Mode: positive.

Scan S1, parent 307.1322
56.050 / 517 C3H6N+; 57.070 / 155 C4H9+; 84.081 / 98 C5H10N+; 85.065 / 124 C5H9O+; 88.022 / 143 C3H6NS+; 88.039 / 48 C3H6NO2+; 130.087 / 77 C6H12NO2+; 134.027 / 1000 C4H8NO2S+; 136.043 / 77 C4H10NO2S+; 154.086 / 51 C8H12NO2+; 160.043 / 123 C6H10NO2S+; 172.097 / 110 C8H14NO3+; 186.113 / 290 C9H16NO3+; 223.075 / 764 C7H15N2O4S+ loss of C5H8O; 224.079 / 43; 307.132 / 261 C12H23N2O5S+ precursor
Annotation: Level 3: C12H22N2O5S | [M+H]+ | CCCCC(=O)NC(CCSCC(N)C(=O)O)C(=O)O or isomer. Retention time: 0.8 min.

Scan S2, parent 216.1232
69.070 / 111 C5H9+; 72.081 / 211 C4H10N+; 84.044 / 320 C4H6NO+; 84.081 / 85 C5H10N+; 86.060 / 88 C4H8NO+; 86.097 / 82 C5H12N+; 114.055 / 548 C5H8NO2+; 121.065 / 70 C8H9O+ loss of C2H9NO3; 129.102 / 80; 130.050 / 321 C5H8NO3+ loss of C5H10O; 138.092 / 76 C8H12NO+ loss of C2H6O3; 142.050 / 859 C6H8NO3+ loss of C4H10O; 143.053 / 70; 144.081 / 70 C10H10N+ loss of H8O4; 152.071 / 64 C8H10NO2+ loss of C2H8O2; 152.107 / 101 C9H14NO+ loss of CH2O2 + H2O; 170.154 / 677; 180.102 / 119 C10H14NO2+ loss of 2 H2O; 180.138 / 64; 198.113 / 1000 C10H16NO3+ loss of H2O; 199.116 / 109; 216.123 / 309 C10H18NO4+ precursor
Annotation: C10H18NO4+; most likely C10H17NO4 as [M+H]+. No structure assigned. Confidence 0.95. Retention time: 1.0 min.
Candidates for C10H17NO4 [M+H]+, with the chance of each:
  0.42 CC(C)(O)CCN1C(=O)CCC1C(=O)O
  0.58 other

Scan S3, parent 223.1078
120.081 / 1000 C8H10N+ phenylalanine immonium; 121.084 / 86; 166.086 / 592 C9H12NO2+ loss of C2H3NO; 167.090 / 59; 177.102 / 215 C10H13N2O+ loss of CH2O2
Annotation: C11H14N2O3, seen as [M+H]+. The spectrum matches Glycyl-L-phenylalanine, NCC(=O)NC(Cc1ccccc1)C(=O)O (MSI level 2). (Organic acids and derivatives > Carboxylic acids and derivatives). Retention time: 1.0 min.

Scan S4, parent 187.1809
57.070 / 76 C4H9+; 85.065 / 81 C5H9O+; 86.096 / 1000 C5H12N+; 87.100 / 53; 103.123 / 98 C5H15N2+ loss of C5H8O; 114.092 / 45 C6H12NO+ loss of C4H11N; 170.154 / 401 C10H20NO+ loss of NH3; 171.157 / 51; 187.181 / 599 C10H23N2O+ precursor
Annotation: C10H23N2O+; most likely C10H22N2O as [M+H]+. No structure assigned. Likely class: Carboximidic acids and derivatives. Confidence 0.98. Retention time: 1.0 min.

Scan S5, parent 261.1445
84.044 / 305 C4H6NO+; 86.096 / 1000 C5H12N+; 87.100 / 57; 130.050 / 136 C5H8NO3+; 132.102 / 615 C6H14NO2+; 133.105 / 42; 167.082 / 126; 183.113 / 48; 195.077 / 81; 198.113 / 146 C10H16NO3+ loss of CH5NO2; 244.118 / 113 C11H18NO5+ loss of NH3; 261.144 / 125 C11H21N2O5+ precursor
Annotation: gamma-Glutamylleucine, C11H20N2O5, [M+H]+, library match (level 2). SMILES CC(C)CC(NC(=O)CCC(N)C(=O)O)C(=O)O Stereochemistry is not determined. Belongs to Organic acids and derivatives / Carboxylic acids and derivatives. Retention time: 1.0 min.

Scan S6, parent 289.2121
57.070 / 45 C4H9+; 70.065 / 69 C4H8N+; 84.081 / 352 C5H10N+; 85.065 / 56 C5H9O+; 86.097 / 51 C5H12N+; 120.081 / 45 C8H10N+; 124.112 / 147 C8H14N+; 130.065 / 75 C9H8N+; 130.086 / 305 C6H12NO2+; 134.060 / 59 C8H8NO+; 139.051 / 59 C6H7N2O2+; 142.123 / 161 C8H16NO+; 145.061 / 55 C5H9N2O3+; 146.060 / 48 C9H8NO+; 169.134 / 60 C9H17N2O+; 187.144 / 225 C9H19N2O2+; 205.155 / 244 C9H21N2O3+ loss of C5H8O; 244.108 / 45; 253.191 / 82 C14H25N2O2+ loss of 2 H2O; 271.201 / 162 C14H27N2O3+ loss of H2O; 272.103 / 216; 289.212 / 1000 C14H29N2O4+ precursor
Annotation: C14H29N2O4+; most likely C14H28N2O4 as [M+H]+. No structure assigned. Confidence 0.91. Retention time: 1.2 min.

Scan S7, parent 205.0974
72.081 / 50; 118.065 / 62 C8H8N+ loss of C3H5NO2; 144.081 / 136 C10H10N+ loss of CH3NO2; 146.060 / 755 C9H8NO+ loss of C2H5NO; 147.064 / 87; 148.112 / 50; 159.092 / 75 C10H11N2+ loss of CH2O2; 160.043 / 42; 188.071 / 1000 C11H10NO2+ loss of NH3; 189.074 / 108; 190.123 / 122; 205.098 / 53 C11H13N2O2+ precursor
Annotation: Formula C11H12N2O2, ion [M+H]+. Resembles Tryptophan (NC(Cc1c[nH]c2ccccc12)C(=O)O) but not peak for peak; possibly an isomer. The isomer O=C(O)CNCc1c[nH]c2ccccc12 fits about as well. Belongs to Organoheterocyclic compounds / Indoles and derivatives. Retention time: 1.3 min.

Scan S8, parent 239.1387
55.055 / 121 C4H7+; 73.029 / 115 C3H5O2+; 84.081 / 210 C5H10N+; 84.960 / 197; 89.060 / 557; 101.060 / 133 C5H9O2+; 108.044 / 291 C6H6NO+; 122.060 / 97 C7H8NO+; 126.055 / 226 C6H8NO2+; 130.087 / 97 C6H12NO2+; 133.086 / 229; 140.071 / 343 C7H10NO2+ loss of C5H9NO; 141.016 / 111; 150.055 / 140 C8H8NO2+ loss of C4H11NO; 175.123 / 373 C11H15N2+ loss of CH2O2 + H2O; 180.102 / 97 C10H14NO2+ loss of C2H5NO; 193.134 / 498 C11H17N2O+ loss of CH2O2; 195.123 / 139; 211.145 / 359 C11H19N2O2+ loss of CO; 216.951 / 194; 222.113 / 113 C12H16NO3+ loss of NH3; 239.139 / 1000 C12H19N2O3+ precursor
Annotation: Ion formula probably C12H19N2O3+. Confidence 0.74. Retention time: 1.3 min.

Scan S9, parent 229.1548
70.065 / 167 C4H8N+; 72.081 / 229 C4H10N+; 85.040 / 61 C3H5N2O+; 86.096 / 458 C5H12N+; 113.035 / 65 C4H5N2O2+; 113.108 / 52 C6H13N2+; 116.071 / 665 C5H10NO2+; 130.086 / 332 C6H12NO2+ loss of C5H9NO; 138.092 / 718 C8H12NO+ loss of C3H9NO2; 139.095 / 79; 141.102 / 459 C7H13N2O+ loss of C4H8O2; 142.106 / 47; 166.086 / 1000 C9H12NO2+ loss of C2H9NO; 167.089 / 93; 169.097 / 77 C8H13N2O2+ loss of C3H8O; 184.097 / 293 C9H14NO3+ loss of C2H7N; 211.108 / 459; 212.092 / 84; 212.111 / 62; 212.128 / 96 C11H18NO3+ loss of NH3; 229.154 / 126 C11H21N2O3+ precursor
Annotation: C11H21N2O3+; most likely C11H20N2O3 as [M+H]+. No structure assigned. Confidence 0.94. Retention time: 1.4 min.

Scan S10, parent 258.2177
86.097 / 1000 C5H12N+; 87.100 / 44; 103.123 / 332 C5H15N2+; 128.107 / 292 C7H14NO+; 156.102 / 63 C8H14NO2+; 258.218 / 586 C13H28N3O2+ precursor
Annotation: C13H28N3O2+; most likely C13H27N3O2 as [M+H]+. No structure assigned. Likely class: Carboxylic acids and derivatives. Confidence 0.97. Retention time: 1.4 min.
Candidates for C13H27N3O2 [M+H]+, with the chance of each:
  0.10 CC(=O)NC(CC(C)C)C(=O)NCCCCCN (in silico)
  0.08 CCC(C)C(NC(C)=O)C(=O)NCCCCCN (in silico)
  0.82 other

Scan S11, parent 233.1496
57.070 / 48; 60.045 / 357 C2H6NO+; 70.029 / 56; 84.044 / 88 C4H6NO+; 84.960 / 80; 86.096 / 975 C5H12N+; 87.055 / 92 C3H7N2O+; 91.890 / 44; 102.055 / 92 C4H8NO2+; 114.066 / 114; 128.107 / 69 C7H14NO+; 130.050 / 211 C5H8NO3+; 133.076 / 71; 146.118 / 1000 C7H16NO2+ loss of C3H5NO2; 147.121 / 89; 148.061 / 253; 164.071 / 75; 173.129 / 762 C8H17N2O2+ loss of C2H4O2; 174.132 / 53; 210.951 / 63; 215.139 / 64 C10H19N2O3+ loss of H2O; 233.149 / 146 C10H21N2O4+ precursor
Annotation: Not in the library, but it fragments like Ser-Ile (CCC(C)C(NC(=O)C(N)CO)C(=O)O) offset by +14.0157 = +CH2. So [M+H]+ of C10H20N2O4. The link is tentative. Retention time: 1.7 min.

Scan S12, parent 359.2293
70.065 / 253 C4H8N+; 72.081 / 778 C4H10N+; 83.061 / 364 C4H7N2+; 84.045 / 187 C4H6NO+; 84.081 / 201 C5H10N+; 86.097 / 611 C5H12N+; 91.890 / 133; 91.892 / 157; 116.071 / 147 C5H10NO2+; 118.086 / 937 C5H12NO2+; 121.029 / 142 C7H5O2+; 129.066 / 412 C5H9N2O2+; 129.102 / 216 C6H13N2O+; 132.102 / 116 C6H14NO2+; 169.133 / 177 C9H17N2O+; 181.097 / 121 C9H13N2O2+; 196.145 / 1000 C10H18N3O+; 197.129 / 752 C10H17N2O2+; 214.155 / 314 C10H20N3O2+; 224.140 / 264 C11H18N3O2+; 225.123 / 91 C11H17N2O3+; 341.219 / 504 C16H29N4O4+ loss of H2O
Annotation: C16H31N4O5+; most likely C16H30N4O5 as [M+H]+. No structure assigned. Confidence 0.97. Retention time: 1.8 min.
Candidates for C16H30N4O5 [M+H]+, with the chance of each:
  0.12 Gln-Leu-Val, CC(C)CC(NC(=O)C(N)CCC(N)=O)C(=O)NC(C(=O)O)C(C)C
  0.08 Gln-Ile-Val, CCC(C)C(NC(=O)C(N)CCC(N)=O)C(=O)NC(C(=O)O)C(C)C
  0.80 other

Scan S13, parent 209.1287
84.960 / 7; 93.057 / 12 C6H7N+•; 108.068 / 12 C6H8N2+•; 109.076 / 43 C6H9N2+; 120.068 / 9; 125.047 / 6; 148.112 / 9 C10H14N+ loss of CH3NO2; 151.039 / 8; 162.055 / 10; 163.123 / 107 C10H15N2+ loss of CH2O2; 164.126 / 15; 168.066 / 7; 192.102 / 9 C11H14NO2+ loss of NH3; 209.129 / 1000 C11H17N2O2+ precursor
Annotation: Ion formula C11H17N2O2+; adduct and structure open. Confidence 0.95. Retention time: 1.9 min.

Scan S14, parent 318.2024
60.045 / 62 C2H6NO+; 72.081 / 55 C4H10N+; 84.081 / 40 C5H10N+; 86.096 / 243 C5H12N+; 87.055 / 64 C3H7N2O+; 128.107 / 55 C7H14NO+; 173.129 / 1000 C8H17N2O2+; 174.132 / 85; 201.124 / 175 C9H17N2O3+
Annotation: C14H28N3O5+; most likely C14H27N3O5 as [M+H]+. No structure assigned. Likely class: Carboxylic acids and derivatives. Confidence 0.99. Retention time: 2.0 min.
Candidates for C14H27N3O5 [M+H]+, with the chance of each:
  0.35 Ser-Ile-Val, CCC(C)C(NC(=O)C(N)CO)C(=O)NC(C(=O)O)C(C)C
  0.11 Ser-Leu-Val, CC(C)CC(NC(=O)C(N)CO)C(=O)NC(C(=O)O)C(C)C
  0.54 other

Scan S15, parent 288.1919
72.081 / 279 C4H10N+; 86.096 / 193 C5H12N+; 129.102 / 1000 C6H13N2O+; 130.106 / 60; 132.102 / 134 C6H14NO2+; 143.118 / 61 C7H15N2O+; 157.097 / 205 C7H13N2O2+
Annotation: C13H26N3O4+; most likely C13H25N3O4 as [M+H]+. No structure assigned. Likely class: Carboxylic acids and derivatives. Confidence 1.00. Retention time: 2.1 min.
Candidates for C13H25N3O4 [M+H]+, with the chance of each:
  0.32 Gly-Val-Leu, CC(C)CC(NC(=O)C(NC(=O)CN)C(C)C)C(=O)O
  0.07 Gly-Val-Ile, CCC(C)C(NC(=O)C(NC(=O)CN)C(C)C)C(=O)O
  0.61 other

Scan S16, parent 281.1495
56.050 / 64; 69.070 / 44; 72.081 / 51; 84.081 / 98 C5H10N+; 86.096 / 391 C5H12N+; 95.060 / 55; 100.076 / 41; 104.053 / 103; 116.071 / 56 C5H10NO2+; 119.049 / 64 C8H7O+; 120.081 / 45 C8H10N+; 129.102 / 46 C6H13N2O+; 134.097 / 76; 136.076 / 1000 C8H10NO+; 137.079 / 94; 264.123 / 60 C14H18NO4+ loss of NH3; 281.149 / 224 C14H21N2O4+ precursor
Annotation: C14H20N2O4, [M+H]+: Tyrosyl-Valine or an isomer (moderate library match). CC(C)C(NC(=O)C(N)Cc1ccc(O)cc1)C(=O)O. (Organic acids and derivatives > Carboxylic acids and derivatives). Retention time: 2.2 min.

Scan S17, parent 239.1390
175.123 / 325 C11H15N2+ loss of CH2O2 + H2O; 221.128 / 1000 C12H17N2O2+ loss of H2O; 222.132 / 136; 239.139 / 223 C12H19N2O3+ precursor
Annotation: C12H19N2O3+; most likely C12H18N2O3 as [M+H]+. No structure assigned. Confidence 0.83. Retention time: 2.3 min.

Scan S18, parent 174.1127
86.096 / 1000 C5H12N+ loss of C3H4O3; 87.100 / 55; 128.107 / 480 C7H14NO+ loss of CH2O2; 129.110 / 42; 132.102 / 179 C6H14NO2+ loss of C2H2O
Annotation: Level 2: N-acetyl-l-leucine | C8H15NO3 | [M+H]+ | CC(=O)NC(CC(C)C)C(=O)O The isomer N-Acetyl-D-allo-isoleucine (CCC(C)C(NC(C)=O)C(=O)O) fits about as well. (Organic acids and derivatives / Carboxylic acids and derivatives). Retention time: 2.3 min.

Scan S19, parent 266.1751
93.057 / 5; 94.065 / 6 C6H8N+; 106.065 / 8 C7H8N+; 120.081 / 6 C8H10N+; 136.076 / 6 C8H10NO+; 176.143 / 21 C12H18N+ loss of C3H6O3; 204.138 / 114 C13H18NO+ loss of C2H6O2; 205.142 / 17; 222.149 / 20 C13H20NO2+ loss of C2H4O; 266.175 / 1000 C15H24NO3+ precursor
Annotation: C15H24NO3+; most likely C15H23NO3 as [M+H]+. No structure assigned. Confidence 0.73. Retention time: 2.3 min.

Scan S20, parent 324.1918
71.049 / 42 C4H7O+; 84.081 / 83 C5H10N+; 85.065 / 481 C5H9O+; 86.096 / 62 C5H12N+; 131.053 / 83; 131.086 / 197 C10H11+; 145.101 / 101 C11H13+; 149.096 / 173 C10H13O+; 161.107 / 106 C10H13N2+; 163.112 / 80 C11H15O+; 167.107 / 168 C10H15O2+; 191.107 / 378 C12H15O2+; 192.110 / 60; 193.108 / 43; 198.113 / 64 C10H16NO3+; 209.117 / 524 C12H17O3+; 210.121 / 78; 212.089 / 55; 227.128 / 1000 C12H19O4+ loss of C4H7N3; 228.131 / 137; 306.181 / 173 C16H24N3O3+ loss of H2O; 324.194 / 77 C16H26N3O4+ precursor
Annotation: Ion formula probably C16H26N3O4+. Confidence 0.55. Retention time: 2.3 min.

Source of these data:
Sample origin: Homo sapiens
Mass spectrometer: Q Exactive
Preparation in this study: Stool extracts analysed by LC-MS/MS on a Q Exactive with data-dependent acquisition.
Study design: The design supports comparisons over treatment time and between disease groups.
Run details: material: feces; clinical group: Crohn's disease; time: week 3
Study: Untargeted Metabolomics Samples UCSD
